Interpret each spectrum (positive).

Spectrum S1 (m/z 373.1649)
179.0703 (100, C10H11O3+), 153.0546 (59, C8H9O3+), 193.0860 (28, C11H13O3+), 373.1636 (19, precursor), 147.0441 (11, C9H7O2+), 233.1175 (5, C14H17O3+), 161.0599 (5, C10H9O2+), 207.1016 (4), 201.0914 (2), 137.0599 (2), 167.0704 (2), 175.0751 (1), 119.0496 (1), 219.1019 (1), 221.1172 (1), 149.0602 (1), 191.0707 (1), 163.0752 (1)
What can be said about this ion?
The ion is C21H25O6+. Confidence 0.92. Retention 2.8 min.

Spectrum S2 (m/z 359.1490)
179.0703 (100, C10H11O3+), 147.0441 (43, C9H7O2+), 153.0547 (35, C8H9O3+), 163.0754 (24, C10H11O2+), 123.0443 (22, C7H7O2+), 197.0808 (17, C10H13O4+), 119.0494 (6, C8H7O+), 145.0648 (6, C10H9O+), 149.0599 (5, C9H9O2+), 151.0754 (5, C9H11O2+), 201.0912 (4, C13H13O2+), 193.0860 (4), 161.0595 (4), 175.0753 (4), 223.0970 (3), 237.1124 (2), 187.0754 (2), 165.0546 (2), 133.0653 (2), 167.0701 (2), 137.0594 (1), 341.1402 (1), 191.0703 (1), 219.1011 (1)
What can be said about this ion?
The ion is C20H23O6+. Confidence 1.00. Retention 2.9 min.

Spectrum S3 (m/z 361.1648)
123.0443 (100, C7H7O2+), 153.0547 (98, C8H9O3+), 179.0703 (36, C10H11O3+), 203.1065 (9, C13H15O2+), 193.0858 (8, C11H13O3+), 147.0442 (7, C9H7O2+), 149.0598 (6, C9H9O2+), 343.1528 (5), 233.1173 (3), 163.0750 (3), 207.1019 (2), 137.0597 (2), 161.0592 (2), 99.0808 (2), 239.1274 (2), 105.0455 (2), 96.9378 (1), 235.0354 (1), 131.0501 (1), 75.0670 (1)
Annotation?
The ion is C20H25O6+. Confidence 1.00. Retention 2.8 min.

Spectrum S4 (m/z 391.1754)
153.0547 (100, C8H9O3+), 179.0704 (33, C10H11O3+), 149.0234 (10, C8H5O3+), 193.0862 (8, C11H13O3+), 147.0442 (6, C9H7O2+), 233.1170 (5, C14H17O3+), 373.1648 (4, C21H25O6+), 219.1013 (2), 201.0910 (2), 57.0706 (2), 207.1015 (2), 161.0600 (1), 167.0711 (1), 133.0652 (1), 191.0710 (1), 245.8863 (1), 178.8112 (1)
Which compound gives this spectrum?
C21H27O7+; most likely C21H26O7 as [M+H]+. No structure assigned. Likely class: Diarylheptanoids. Confidence 0.77. Retention 2.9 min.
Possible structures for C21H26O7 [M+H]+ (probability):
COc1cc(CCC(=O)CC(O)CCc2cc(O)c(O)c(OC)c2)ccc1O (9%)
COc1cc(CCC=CC(O)CCc2cc(O)c(O)c(OC)c2)cc(O)c1O (in silico) (3%)
other (88%)

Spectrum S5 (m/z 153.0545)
153.0547 (100, precursor), 138.0312 (16, C7H6O3+•), 110.0366 (6, C6H6O2+•), 107.0860 (5), 109.1015 (5), 135.1169 (4), 93.0704 (3), 69.0705 (3, C5H9+), 95.0860 (3), 111.9687 (3), 81.0703 (3, C6H9+), 97.0651 (2, C6H9O+), 79.0549 (2, C6H7+), 125.0600 (2, C7H9O2+), 111.0446 (2, C6H7O2+), 70.9424 (2), 129.9787 (1), 111.0806 (1), 67.0550 (1, C5H7+), 59.0499 (1), 83.0498 (1, C5H7O+), 93.0339 (1, C6H5O+), 135.0801 (1), 55.0550 (1, C4H7+), 71.0499 (1, C4H7O+), 88.9527 (1), 123.0442 (1), 107.0496 (1), 95.0497 (1)
Best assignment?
The ion is C8H9O3+. Possibly formed in the source. Confidence 1.00. Retention 2.9 min.

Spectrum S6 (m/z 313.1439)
149.0598 (100, C9H9O2+), 123.0443 (93, C7H7O2+), 163.0754 (50, C10H11O2+), 203.1065 (28, C13H15O2+), 313.1437 (27, precursor), 131.0494 (14, C9H7O+), 137.0598 (11), 177.0910 (6, C11H13O2+), 189.0915 (5, C12H13O2+), 145.0651 (5, C10H9O+), 103.0546 (4, C8H7+), 185.0963 (3, C13H13O+), 151.0391 (3, C8H7O3+), 157.1013 (2), 133.0651 (2, C9H9O+), 295.1337 (2, C19H19O3+), 278.8459 (2), 161.0598 (1, C10H9O2+), 159.0816 (1, C11H11O+), 65.9711 (1)
What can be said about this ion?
Level 3: related to the [M+H-H2O]+ ion of Knemolic acid B, O=C(O)c1c(O)cccc1CCCCCCc1ccc2c(c1)OCO2, with -C (-12.0000 Da). That gives C19H21O4+. The scaffold is a hypothesis. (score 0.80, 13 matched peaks). Retention 2.8 min.

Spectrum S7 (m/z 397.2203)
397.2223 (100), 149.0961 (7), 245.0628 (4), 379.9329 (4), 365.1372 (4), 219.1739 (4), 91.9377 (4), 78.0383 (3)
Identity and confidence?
Unknown. Retention 2.8 min.

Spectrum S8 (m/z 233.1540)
233.1536 (100, precursor), 177.0910 (36, C11H13O2+), 163.0751 (36, C10H11O2+), 215.1433 (33, C15H19O+), 145.1010 (18, C11H13+), 159.1172 (17, C12H15+), 173.0961 (14, C12H13O+), 173.1328 (13, C13H17+), 131.0858 (12, C10H11+), 159.0805 (12, C11H11O+), 175.1119 (10, C12H15O+), 145.0649 (10, C10H9O+), 107.0860 (10, C8H11+), 201.0913 (10), 131.0494 (9, C9H7O+), 147.0807 (9, C10H11O+), 135.0807 (9, C9H11O+), 147.1166 (8, C11H15+), 157.1013 (8, C12H13+), 133.1010 (8, C10H13+), 105.0704 (7, C8H9+), 119.0854 (7, C9H11+), 191.1079 (6, C12H15O2+), 81.0705 (6, C6H9+), 187.1488 (6, C14H19+), 121.1014 (6, C9H13+), 201.1273 (6, C14H17O+), 155.0857 (5, C12H11+), 137.0964 (5, C9H13O+), 121.0650 (5, C8H9O+), 137.0595 (5), 95.0860 (5, C7H11+), 191.1431 (5, C13H19O+), 95.0495 (5, C6H7O+), 183.0806 (5), 55.0553 (4, C4H7+)
Identity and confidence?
The ion is C15H21O2+. Likely class: Prenol lipids. Confidence 1.00. Retention 2.8 min.
Possible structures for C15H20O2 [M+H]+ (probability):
C=C1C(=O)OC2CC3(C)CCCC(=C)C3CC12 (35%)
other (65%)

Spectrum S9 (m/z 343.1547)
179.0703 (100, C10H11O3+), 153.0546 (88, C8H9O3+), 193.0860 (59, C11H13O3+), 123.0443 (50, C7H7O2+), 149.0597 (48, C9H9O2+), 343.1535 (33, precursor), 203.1066 (30, C13H15O2+), 147.0441 (19, C9H7O2+), 163.0754 (17, C10H11O2+), 161.0598 (8, C10H9O2+), 131.0491 (8, C9H7O+), 177.0906 (6, C11H13O2+), 207.1024 (5, C12H15O3+), 167.0708 (5, C9H11O3+), 137.0605 (4), 233.1180 (4), 175.0767 (3), 189.0914 (3), 157.0650 (3), 221.1185 (3), 185.0964 (3), 145.0649 (2), 143.0490 (2), 183.0809 (2), 157.1011 (2), 107.0498 (2), 201.0899 (2), 306.7418 (1), 325.0980 (1), 175.1496 (1), 67.0550 (1), 135.0447 (1)
Annotation?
The ion is C20H23O5+. Confidence 1.00. Retention 2.8 min.

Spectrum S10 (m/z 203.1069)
203.1066 (100, precursor), 147.1169 (46, C11H15+), 185.0960 (21, C13H13O+), 119.0858 (20, C9H11+), 161.0598 (18, C10H9O2+), 133.1012 (17, C10H13+), 105.0704 (14, C8H9+), 95.0861 (13, C7H11+), 161.1323 (12), 109.1017 (10), 157.1010 (9, C12H13+), 123.0441 (9, C7H7O2+), 107.0858 (6, C8H11+), 143.0489 (6, C10H7O+), 149.0599 (6, C9H9O2+), 93.0703 (5, C7H9+), 121.1013 (5, C9H13+), 81.0704 (5, C6H9+), 143.0854 (4, C11H11+), 162.0674 (4), 145.1008 (4, C11H13+), 91.0547 (4, C7H7+), 161.0960 (4, C11H13O+), 157.0652 (3, C11H9O+), 129.0701 (3, C10H9+), 175.0751 (3, C11H11O2+), 147.0802 (3, C10H11O+), 123.1165 (3), 175.1484 (3), 185.1320 (3), 77.0507 (3), 86.0604 (2), 55.0549 (2, C4H7+), 67.0549 (2, C5H7+), 137.0600 (2), 134.9854 (2)
What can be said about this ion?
The ion is C13H15O2+. Possibly formed in the source. Confidence 0.99. Possibly an in-source product of S6. Retention 2.8 min.

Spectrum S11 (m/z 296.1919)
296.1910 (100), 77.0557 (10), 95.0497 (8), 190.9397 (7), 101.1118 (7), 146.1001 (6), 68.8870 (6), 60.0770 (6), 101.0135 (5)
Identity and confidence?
No annotation. Retention 2.8 min.

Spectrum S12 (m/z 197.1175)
179.1067 (100, C11H15O2+), 197.1173 (87, precursor), 135.1169 (52, C10H15+), 107.0859 (37, C8H11+), 133.1013 (32, C10H13+), 161.0962 (28, C11H13O+), 93.0704 (8, C7H9+), 105.0702 (5, C8H9+), 121.0648 (5, C8H9O+), 151.1116 (4, C10H15O+), 119.0855 (3, C9H11+), 109.1016 (3, C8H13+), 91.0550 (3, C7H7+), 137.0961 (3, C9H13O+), 153.0550 (3), 95.0499 (2, C6H7O+), 81.0706 (2, C6H9+), 179.0722 (2), 137.0599 (2), 135.0799 (1, C9H11O+), 79.0550 (1, C6H7+), 119.0497 (1, C8H7O+), 123.0442 (1, C7H7O2+), 109.0651 (1, C7H9O+), 123.1171 (1, C9H15+), 137.1329 (1)
Identity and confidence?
[M+H]+, C11H16O3, CC1(C)CC(O)CC2(C)OC(=O)C=C12, Loliolide [level 2]. (Benzofurans). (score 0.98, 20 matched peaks). Retention 2.7 min.

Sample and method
Species named by the depositors: Homo sapiens
Instrument: Q Exactive
Material: food: ginger
Extract: methanol-water (1:1)
Method: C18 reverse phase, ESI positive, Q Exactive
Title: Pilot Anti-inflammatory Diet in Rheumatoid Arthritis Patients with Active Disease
Keywords: rheumatoid arthritis, diet
